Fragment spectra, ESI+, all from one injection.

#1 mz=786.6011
TALL: 184.074 [C5H15NO4P+]	601.515	645.480. MEDIUM: 262.050	264.051	645.506	645.529	743.452	768.590 [C44H83NO7P+ (H2O lost)]	782.562.
Assignment: Fragments are those of a phosphatidylcholine. Mass fits PC 36:2, C44H84NO8P, as [M+H]+. Elutes at 6.1 min.

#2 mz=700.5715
TALL: 264.269 [C18H34N+]	520.507 [C34H66NO2+]	682.558	700.570 [C40H78NO8+ precursor]. MEDIUM: 502.497 [C34H64NO+]	538.516. SHORT: 252.269 [C17H34N+]	282.279 [C18H36NO+].
Assignment: HexCer 18:1;O2/16:0, C40H77NO8, [M+H]+; hexosylceramide by its class-specific fragments. Elutes at 6.1 min.

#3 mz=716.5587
TALL: 184.074 [C5H15NO4P+]	716.555 [C40H79NO7P+ precursor]. MEDIUM: 575.500. SHORT: 601.516.
Assignment: Lipid: PC O-32:2 (C40H78NO7P, [M+H]+). Elutes at 6.1 min.

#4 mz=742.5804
TALL: 544.507	562.518 [C36H68NO3+]	601.508 [C35H69O7+]	724.567. MEDIUM: 184.074	262.253 [C18H32N+]	599.499	600.509 [C39H68O4+•]	627.531.
Assignment: Likely formula C42H79NO9 ([M+H]+, ion C42H80NO9+). Estimated probability 0.98. Elutes at 6.1 min.

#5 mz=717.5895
TALL: 184.073 [C5H15NO4P+]	576.505	717.586 [C40H82N2O6P+ precursor]. MEDIUM: 125.000 [C2H6O4P+]	699.578 [C40H80N2O5P+ (H2O lost)]. SHORT: 715.299.
Assignment: sphingomyelin; SM 35:1;O2; C40H81N2O6P; [M+H]+. Sum composition; the individual chains are not resolved. Elutes at 6.3 min.

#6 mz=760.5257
TALL: 184.074 [C5H15NO4P+]	185.077. MEDIUM: 186.078	758.145. SHORT: 125.000 [C2H6O4P+]	385.275.
Assignment: [M+H]+ of PC O-36:8, C44H74NO7P (rule-based lipid annotation). Elutes at 6.3 min.

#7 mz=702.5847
TALL: 522.523 [C34H68NO2+]	540.534 [C34H70NO3+]	702.587 [C40H80NO8+ precursor]. MEDIUM: 284.295 [C18H38NO+].
Assignment: [M+H]+ of C40H79NO8. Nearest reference: HexCer 34:0;O2; the fit is partial. Elutes at 6.3 min.

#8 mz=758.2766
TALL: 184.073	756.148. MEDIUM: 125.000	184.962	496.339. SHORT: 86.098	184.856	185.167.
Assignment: Not annotated. Elutes at 6.4 min.

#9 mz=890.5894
TALL: 630.615	648.627	705.581	792.669	810.677. MEDIUM: 264.268 [C18H34N+]	687.628	759.571 [C46H80O6P+]	832.581	872.639.
Assignment: [M+H]+ of PS 44:7, C50H84NO10P (rule-based lipid annotation). Elutes at 6.4 min.

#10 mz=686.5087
TALL: 299.259 [C18H35O3+]	686.510 [C38H73NO7P+ precursor]. MEDIUM: 311.258 [C19H35O3+]	376.259	388.263 [C20H39NO4P+]	545.491 [C36H65O3+]. SHORT: 297.243 [C18H33O3+]	390.272	422.266 [C20H41NO6P+]	668.482.
Assignment: Likely formula C38H72NO7P ([M+H]+, ion C38H73NO7P+). Estimated probability 0.95. Elutes at 6.4 min.

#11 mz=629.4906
TALL: 499.429	611.479	629.491 [C35H69N2O5S+ precursor]. MEDIUM: 422.399 [C27H52NO2+]. SHORT: 149.075 [C5H13N2OS+].
Assignment: Likely formula C35H68N2O5S ([M+H]+, ion C35H69N2O5S+). Estimated probability 0.98. Elutes at 6.5 min.
Chance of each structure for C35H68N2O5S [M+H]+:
CCCCCCCCCCCCCCCCCCCCCCCC(=O)SCCNC(=O)CCNC(=O)C(O)C(C)(C)CO (in silico): 0.11
something else: 0.89

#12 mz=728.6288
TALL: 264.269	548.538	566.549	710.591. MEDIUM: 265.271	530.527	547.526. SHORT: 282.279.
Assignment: Not annotated. Elutes at 6.5 min.

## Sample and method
Organism: Mus musculus
Sample: enos background: +/+; genotype: db/db; health: diabetic; material: sciatic nerve
Study: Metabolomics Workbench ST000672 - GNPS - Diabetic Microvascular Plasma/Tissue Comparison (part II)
